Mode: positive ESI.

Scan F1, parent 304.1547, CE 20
#1 [85.0287, 6] C4H5O2+
#2 [145.0500, 2]
#3 [182.1180, 65] C10H16NO2+
#4 [203.0708, 9] C12H11O3+
#5 [245.1390, 1]
#6 [304.1552, 100] precursor
Interpretation: Composition C17H22NO4+; not identified further. Class: Benzene and substituted derivatives. Confidence 1.00.

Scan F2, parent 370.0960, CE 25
#1 [84.0808, 6] C5H10N+
#2 [102.0916, 37] C5H12NO+
#3 [189.0548, 80] C11H9O3+
#4 [193.1200, 6]
#5 [194.1238, 8]
#6 [213.0910, 4] C14H13O2+
#7 [269.0116, 88] C11H9O6S+
#8 [290.1388, 100] C16H20NO4+ (SO3 lost)
#9 [370.0954, 26] precursor
Interpretation: Level 4: C16H20NO7S+.

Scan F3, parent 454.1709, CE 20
#1 [131.0627, 3]
#2 [137.0600, 3]
#3 [172.1687, 4]
#4 [179.8740, 3]
#5 [186.9048, 3]
#6 [243.0652, 10] C14H11O4+
#7 [261.0762, 19] C14H13O5+
#8 [261.1121, 100] C15H17O4+
#9 [263.0894, 4]
#10 [278.1060, 3]
#11 [278.1393, 11] C15H20NO4+
#12 [285.0930, 2]
#13 [285.1122, 9] C17H17O4+
#14 [303.1233, 3]
#15 [317.8415, 3]
#16 [327.1228, 5] C19H19O5+
#17 [353.1173, 3]
#18 [375.0623, 3]
#19 [401.1221, 4]
#20 [428.3205, 3]
#21 [451.9271, 3]
#22 [454.1728, 5] precursor
Interpretation: Likely formula C21H24O10 ([M+NH4]+, ion C21H28NO10+). Confidence 0.94.

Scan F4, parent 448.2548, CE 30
#1 [69.0336, 12] C4H5O+
#2 [81.0336, 6] C5H5O+
#3 [85.0287, 100] C4H5O2+
#4 [97.0284, 5] C5H5O2+
#5 [97.1012, 11] C7H13+
#6 [99.0441, 6] C5H7O2+
#7 [125.0961, 8] C8H13O+
#8 [127.0392, 13] C6H7O3+
#9 [130.0499, 4]
#10 [145.0496, 6] C6H9O4+
#11 [201.1639, 5] C15H21+
#12 [219.1744, 6] C15H23O+
#13 [227.1281, 70] C12H19O4+
#14 [272.0915, 5]
#15 [272.1276, 7]
#16 [286.2018, 13] C15H28NO4+
#17 [287.1257, 22]
#18 [288.0715, 4]
#19 [289.0743, 7]
#20 [448.2546, 97] precursor
Interpretation: Composition C21H38NO9+; not identified further. Class: Fatty Acyls. Confidence 0.99.

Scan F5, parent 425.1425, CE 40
#1 [62.9820, 8]
#2 [133.1015, 2]
#3 [141.1273, 2]
#4 [182.9773, 2]
#5 [192.9613, 4] C4HO9+
#6 [205.1181, 3]
#7 [210.9719, 8] C4H3O10+
#8 [215.1025, 2]
#9 [231.0971, 28]
#10 [249.0597, 10]
#11 [249.0754, 2]
#12 [249.1101, 100] C12H18NaO4+
#13 [249.1464, 6] C13H22NaO3+
#14 [267.0715, 3]
#15 [273.0608, 3]
#16 [291.0710, 9] C11H15O9+
#17 [309.0818, 4] C11H17O10+
Interpretation: Likely formula C18H26O10 ([M+Na]+, ion C18H26NaO10+). Confidence 0.97.

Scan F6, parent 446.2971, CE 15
#1 [89.0598, 16] C4H9O2+
#2 [103.0758, 26] C5H11O2+
#3 [112.9516, 5]
#4 [132.9415, 5]
#5 [133.0863, 30] C6H13O3+
#6 [147.1021, 24] C7H15O3+
#7 [157.8694, 6]
#8 [177.1123, 14] C8H17O4+
#9 [202.8479, 3]
#10 [212.8248, 5]
#11 [235.1337, 7] C14H19O3+
#12 [285.7366, 6]
#13 [288.0717, 10]
#14 [321.1990, 6]
#15 [322.7193, 6]
#16 [333.3661, 5]
#17 [348.6758, 6]
#18 [409.6604, 6]
#19 [412.1613, 6]
#20 [429.1877, 24]
#21 [429.2706, 100] C19H41O10+ (NH3 lost)
#22 [446.2966, 49] precursor
Interpretation: Likely formula C19H40O10 ([M+NH4]+, ion C19H44NO10+). Confidence 0.91.
Possible structures for C19H40O10 [M+NH4]+ (probability): 51% nonaethylene glycol monomethyl ether, COCCOCCOCCOCCOCCOCCOCCOCCOCCO; 3% CC(CO)OCCOCCOCCOCCOCCOCCOCCOCCO (in silico); 46% not listed

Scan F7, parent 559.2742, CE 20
#1 [92.0152, 4]
#2 [219.2570, 3]
#3 [255.8914, 4]
#4 [269.1902, 17] C19H25O+
#5 [287.2007, 18] C19H27O2+
#6 [311.2012, 10]
#7 [329.2114, 76] C21H29O3+
#8 [341.0917, 13]
#9 [342.0545, 10]
#10 [343.0500, 5]
#11 [347.2221, 100] C21H31O4+
#12 [359.0638, 4]
#13 [360.0630, 14]
#14 [365.2332, 22] C21H33O5+
#15 [372.2113, 3]
#16 [383.1119, 16]
#17 [383.1471, 25]
#18 [384.0622, 5]
#19 [399.0802, 3]
#20 [402.0710, 6]
#21 [499.1125, 4]
#22 [518.0838, 5]
Interpretation: Composition C27H43O12+; not identified further. Class: Steroids and steroid derivatives. Confidence 0.94.

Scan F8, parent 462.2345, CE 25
#1 [60.0809, 2] C3H10N+
#2 [85.0287, 41] C4H5O2+
#3 [97.0285, 3] C5H5O2+
#4 [97.1011, 2] C7H13+
#5 [141.0184, 3] C6H5O4+
#6 [156.8171, 2]
#7 [171.1728, 2]
#8 [188.9976, 2]
#9 [196.0735, 2]
#10 [202.8582, 2]
#11 [203.0706, 4] C12H11O3+
#12 [227.1283, 20] C12H19O4+
#13 [242.0038, 2]
#14 [268.0880, 2]
#15 [286.1075, 6]
#16 [286.1426, 7]
#17 [286.2013, 8] C15H28NO4+
#18 [287.0899, 3]
#19 [403.1604, 3] C18H27O10+ (C3H9N lost)
#20 [405.1714, 2]
#21 [444.2234, 3] C21H34NO9+ (H2O lost)
#22 [462.2342, 100] precursor
Interpretation: Composition C21H36NO10+; not identified further. Class: Fatty Acyls. Confidence 1.00.

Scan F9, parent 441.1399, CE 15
#1 [137.0600, 41] C8H9O2+
#2 [151.0757, 100] C9H11O2+
#3 [247.1333, 8] C15H19O3+
#4 [265.1074, 48] C14H17O5+
#5 [265.1426, 5]
#6 [313.0922, 22] C14H17O8+
#7 [441.1416, 3] precursor
Interpretation: Level 4: C20H25O11+.

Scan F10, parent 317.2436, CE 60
#1 [55.0542, 6] C4H7+
#2 [56.0495, 2]
#3 [56.9649, 8]
#4 [67.0544, 9] C5H7+
#5 [69.0699, 6] C5H9+
#6 [81.0699, 3]
#7 [83.0491, 3]
#8 [84.0810, 100] C5H10N+
#9 [84.9597, 6]
#10 [85.0647, 3]
#11 [91.0541, 5] C7H7+
#12 [93.0698, 4]
#13 [95.0858, 8] C7H11+
#14 [96.0891, 8]
#15 [105.0699, 4]
#16 [107.0853, 3]
#17 [128.1432, 3]
#18 [130.0862, 3]
#19 [131.0855, 2]
#20 [197.0121, 2]
#21 [207.0792, 5]
#22 [212.2007, 4] C13H26NO+
Interpretation: Likely formula C16H32N2O4 ([M+H]+, ion C16H33N2O4+). Class: Carboxylic acids and derivatives. Confidence 0.91.

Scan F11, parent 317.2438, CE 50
#1 [55.0542, 7] C4H7+
#2 [56.9647, 5]
#3 [67.0541, 5] C5H7+
#4 [69.0699, 5] C5H9+
#5 [79.0541, 5] C6H7+
#6 [81.0697, 5] C6H9+
#7 [83.0490, 4] C5H7O+
#8 [84.0442, 3]
#9 [84.0809, 100] C5H10N+
#10 [84.9596, 10]
#11 [85.0283, 3]
#12 [91.0544, 4] C7H7+
#13 [93.0697, 6] C7H9+
#14 [95.0857, 20] C7H11+
#15 [96.0891, 13]
#16 [105.0696, 4] C8H9+
#17 [107.0854, 4] C8H11+
#18 [113.0596, 4] C6H9O2+
#19 [128.1432, 9] C8H18N+
#20 [130.0861, 12] C6H12NO2+
#21 [178.2265, 6]
#22 [212.2007, 8] C13H26NO+
Interpretation: Likely formula C16H32N2O4 ([M+H]+, ion C16H33N2O4+). Class: Carboxylic acids and derivatives. Confidence 0.92.

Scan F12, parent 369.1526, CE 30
#1 [64.9283, 2]
#2 [122.1158, 2]
#3 [141.1403, 3]
#4 [163.0004, 2]
#5 [175.1123, 2]
#6 [189.0548, 5] C11H9O3+
#7 [193.0856, 6] C11H13O3+
#8 [193.1200, 100] C10H18NaO2+
#9 [194.9858, 2]
#10 [199.0215, 6] C6H8NaO6+
#11 [213.0906, 13] C14H13O2+
#12 [214.0945, 31]
#13 [214.9182, 5]
#14 [217.0317, 5] C6H10NaO7+
#15 [232.9281, 9]
#16 [236.9850, 4]
#17 [265.0518, 3]
#18 [273.2599, 2]
#19 [290.1389, 3]
#20 [327.0774, 4]
#21 [351.0297, 3]
#22 [369.1518, 83] precursor
Interpretation: Likely formula C16H26O8 ([M+Na]+, ion C16H26NaO8+). Confidence 0.97.

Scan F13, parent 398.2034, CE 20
#1 [56.0007, 2]
#2 [58.9913, 2]
#3 [63.0061, 2]
#4 [133.1015, 5] C10H13+
#5 [141.1277, 6] C9H17O+
#6 [151.1121, 6] C10H15O+
#7 [162.0262, 2]
#8 [169.1227, 100] C10H17O2+
#9 [169.8152, 2]
#10 [187.1333, 25] C10H19O3+
#11 [195.0771, 11]
#12 [205.1437, 12] C10H21O4+
#13 [221.0799, 2]
#14 [222.0828, 4]
#15 [223.0948, 8]
#16 [353.1614, 4]
Interpretation: Likely formula C16H28O10 ([M+NH4]+, ion C16H32NO10+). Confidence 0.93.

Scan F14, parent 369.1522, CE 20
#1 [124.1530, 1]
#2 [126.8290, 1]
#3 [189.0542, 1] C11H9O3+
#4 [193.0856, 5] C11H13O3+
#5 [193.1200, 25] C10H18NaO2+
#6 [195.2216, 1]
#7 [199.0214, 2] C6H8NaO6+
#8 [213.0764, 1] C10H13O5+
#9 [213.0896, 1]
#10 [214.0945, 1]
#11 [214.9183, 1]
#12 [217.0323, 3] C6H10NaO7+
#13 [232.9277, 4]
#14 [266.9012, 1]
#15 [268.1534, 1]
#16 [269.0112, 1]
#17 [276.1645, 1]
#18 [284.9395, 2]
#19 [290.1392, 2]
#20 [301.7082, 1]
#21 [361.7569, 1]
#22 [369.1521, 100] precursor
Interpretation: Likely formula C16H26O8 ([M+Na]+, ion C16H26NaO8+). Confidence 0.95.

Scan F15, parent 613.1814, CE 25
#1 [73.0083, 3]
#2 [160.8145, 3]
#3 [178.2280, 9]
#4 [179.0491, 5] C13H7O+
#5 [186.1119, 3]
#6 [189.0328, 8]
#7 [237.0438, 11] C11H8FNO4+•
#8 [255.0549, 22]
#9 [257.0701, 18] C10H6FN8+
#10 [273.0654, 3]
#11 [275.0813, 5]
#12 [299.0807, 12] C12H8FN8O+
#13 [308.0910, 5] C11H11FN7O3+
#14 [355.0712, 12]
#15 [405.1694, 3]
#16 [415.0919, 13]
#17 [427.1738, 4]
#18 [437.1493, 100] C20H18FN8O3+
#19 [437.1847, 5]
#20 [496.9712, 4]
#21 [543.3463, 4]
#22 [587.0538, 3]
Interpretation: C26H26FN8O9+ fits the precursor and fragments; [M+H]+ of C26H25FN8O9. Structure not assigned.

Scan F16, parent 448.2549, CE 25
#1 [69.0337, 5] C4H5O+
#2 [81.0338, 4] C5H5O+
#3 [85.0288, 38] C4H5O2+
#4 [97.1014, 4] C7H13+
#5 [99.0443, 4] C5H7O2+
#6 [125.0961, 6] C8H13O+
#7 [127.0390, 8] C6H7O3+
#8 [178.2263, 9]
#9 [201.1638, 10] C15H21+
#10 [216.1679, 3]
#11 [219.1747, 12] C15H23O+
#12 [227.1283, 23] C12H19O4+
#13 [245.1063, 5]
#14 [272.1290, 5]
#15 [286.2018, 4] C15H28NO4+
#16 [287.1259, 11]
#17 [289.0750, 5]
#18 [315.1130, 5]
#19 [403.1306, 5]
#20 [421.1392, 5]
#21 [430.1900, 6]
#22 [448.2553, 100] precursor
Interpretation: Composition C21H38NO9+; not identified further. Class: Fatty Acyls. Confidence 0.99.

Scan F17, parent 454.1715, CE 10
#1 [54.9257, 2]
#2 [75.0601, 4]
#3 [95.8565, 2]
#4 [116.0509, 4]
#5 [155.9854, 4]
#6 [175.8945, 3]
#7 [232.0830, 4]
#8 [243.0645, 5]
#9 [261.0763, 28] C14H13O5+
#10 [261.1120, 100] C15H17O4+
#11 [285.1118, 15] C17H17O4+
#12 [303.1196, 4]
#13 [336.8640, 4]
#14 [347.9987, 4]
#15 [349.9066, 4]
#16 [401.1223, 6]
#17 [454.1721, 19] precursor
Interpretation: Likely formula C21H24O10 ([M+NH4]+, ion C21H28NO10+). Confidence 0.94.

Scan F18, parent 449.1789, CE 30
#1 [85.0286, 3]
#2 [188.0710, 2]
#3 [287.1258, 100] C15H20NaO4+
#4 [315.1121, 4]
#5 [343.1068, 2]
#6 [449.1785, 37] precursor
Interpretation: Likely formula C21H30O9 ([M+Na]+, ion C21H30NaO9+). Confidence 0.94.

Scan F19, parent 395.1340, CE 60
#1 [56.9648, 7]
#2 [81.0699, 4] C6H9+
#3 [84.9595, 5]
#4 [85.0283, 6] C4H5O2+
#5 [86.0966, 4]
#6 [120.0808, 4]
#7 [123.0441, 6] C7H7O2+
#8 [129.0701, 5] C10H9+
#9 [131.0856, 8] C10H11+
#10 [134.0965, 62]
#11 [135.0998, 13]
#12 [158.0723, 5]
#13 [159.0806, 31] C11H11O+
#14 [161.0597, 9] C10H9O2+
#15 [175.0753, 11] C11H11O2+
#16 [176.0830, 7]
#17 [177.0912, 32] C11H13O2+
#18 [201.0548, 5] C12H9O3+
#19 [204.0783, 20] C12H12O3+•
#20 [219.0654, 4] C12H11O4+
#21 [219.1016, 100] C13H15O3+
#22 [322.2538, 9]
Interpretation: Composition C19H23O9+; not identified further. Class: Organooxygen compounds. Confidence 0.93.

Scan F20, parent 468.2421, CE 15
#1 [54.0203, 3]
#2 [67.9318, 3]
#3 [101.8885, 3]
#4 [122.0272, 38] C3H8NO2S+
#5 [178.2277, 4]
#6 [274.1136, 4]
#7 [291.1208, 5]
#8 [292.1238, 10]
#9 [292.1541, 4] C16H22NO4+
#10 [293.1901, 5] C21H25O+
#11 [311.2004, 20] C21H27O2+
#12 [311.8113, 4]
#13 [319.9143, 3]
#14 [329.2112, 26] C21H29O3+
#15 [343.1721, 5]
#16 [361.1832, 6] C21H29O3S+
#17 [426.0531, 4]
#18 [432.2201, 10] C24H34NO4S+ (2 H2O lost)
#19 [441.0876, 3]
#20 [450.2319, 18] C24H36NO5S+ (H2O lost)
#21 [451.2148, 9] C24H35O6S+ (NH3 lost)
#22 [468.2414, 100] precursor
Interpretation: Likely formula C24H37NO6S ([M+H]+, ion C24H38NO6S+). Class: Steroids and steroid derivatives. Confidence 0.94.

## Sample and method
Species named by the depositors: Homo sapiens
Study: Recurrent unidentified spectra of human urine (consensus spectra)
